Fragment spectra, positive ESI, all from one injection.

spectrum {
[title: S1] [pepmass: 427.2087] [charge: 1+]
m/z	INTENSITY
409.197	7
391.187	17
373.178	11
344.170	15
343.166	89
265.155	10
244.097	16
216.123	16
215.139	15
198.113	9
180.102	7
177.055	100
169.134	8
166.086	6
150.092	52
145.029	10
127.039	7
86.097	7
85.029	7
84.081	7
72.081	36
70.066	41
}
C20H31N2O8+; most likely C20H30N2O8 as [M+H]+. No structure assigned. RT = 1.9 min.
Candidates for C20H30N2O8 [M+H]+, with the chance of each: 21% COc1cc(C=CC(=O)NCCCCNCC(=O)C(O)C(O)C(O)CO)ccc1O (in silico) | 79% something else
Peak assignments: m/z 70.066 C4H8N+ | m/z 72.081 C4H10N+ | m/z 84.081 C5H10N+ | m/z 85.029 C4H5O2+ | m/z 86.097 C5H12N+ | m/z 127.039 C6H7O3+ | m/z 145.029 C9H5O2+ | m/z 150.092 C9H12NO+ | m/z 166.086 C9H12NO2+ | m/z 169.134 C9H17N2O+ | m/z 177.055 C10H9O3+ | m/z 180.102 C10H14NO2+ | m/z 198.113 C10H16NO3+ | m/z 215.139 C10H19N2O3+ | m/z 216.123 C10H18NO4+ | m/z 265.155 C14H21N2O3+ | m/z 343.166 C19H23N2O4+ | m/z 373.178 C20H25N2O5+ | m/z 391.187 C20H27N2O6+ | m/z 409.197 C20H29N2O7+

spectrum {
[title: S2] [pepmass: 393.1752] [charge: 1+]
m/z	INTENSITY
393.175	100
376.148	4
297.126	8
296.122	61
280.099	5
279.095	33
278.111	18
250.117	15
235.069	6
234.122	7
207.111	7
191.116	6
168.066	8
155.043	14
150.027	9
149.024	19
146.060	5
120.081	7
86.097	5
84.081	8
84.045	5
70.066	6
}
C16H26N4NaO6+; most likely C16H26N4O6 as [M+Na]+. No structure assigned. RT = 1.9 min.
Peak assignments: m/z 70.066 C4H8N+ | m/z 84.045 C4H6NO+ | m/z 84.081 C5H10N+ | m/z 86.097 C5H12N+ | m/z 120.081 C8H10N+ | m/z 146.060 C9H8NO+ | m/z 149.024 C8H5O3+ | m/z 155.043 C4H8N2NaO3+ | m/z 168.066 C8H10NO3+ | m/z 191.116 C9H16N2NaO+ | m/z 207.111 C9H16N2NaO2+ | m/z 234.122 C10H17N3NaO2+ | m/z 235.069 C9H12N2NaO4+ | m/z 250.117 C10H17N3NaO3+ | m/z 278.111 C11H17N3NaO4+ | m/z 279.095 C11H16N2NaO5+ | m/z 296.122 C11H19N3NaO5+ | m/z 376.148 C16H23N3NaO6+ | m/z 393.175 C16H26N4NaO6+ (precursor)

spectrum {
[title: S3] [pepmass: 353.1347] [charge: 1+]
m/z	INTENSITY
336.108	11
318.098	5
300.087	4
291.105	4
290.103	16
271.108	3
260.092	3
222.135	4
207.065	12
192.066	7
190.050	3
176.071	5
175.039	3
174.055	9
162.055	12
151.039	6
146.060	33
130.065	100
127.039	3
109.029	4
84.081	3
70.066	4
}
Composition C16H21N2O7+; not identified further. RT = 1.9 min.
Peak assignments: m/z 109.029 C6H5O2+ | m/z 130.065 C9H8N+ | m/z 146.060 C9H8NO+ | m/z 151.039 C8H7O3+ | m/z 162.055 C9H8NO2+ | m/z 174.055 C10H8NO2+ | m/z 176.071 C10H10NO2+ | m/z 192.066 C10H10NO3+ | m/z 207.065 C11H11O4+ | m/z 290.103 C15H16NO5+ | m/z 300.087 C16H14NO5+ | m/z 318.098 C16H16NO6+ | m/z 336.108 C16H18NO7+

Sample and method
Sample origin: Mus musculus
Instrument: Q Exactive
Study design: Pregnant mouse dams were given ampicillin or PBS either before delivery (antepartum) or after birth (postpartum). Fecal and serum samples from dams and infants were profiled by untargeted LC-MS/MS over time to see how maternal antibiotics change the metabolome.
Material: feces
Method: C18 positive mode DDA Q Exactive
Title: Maternal Infant Mouse Antibiotics
Keywords: antibiotics, milk
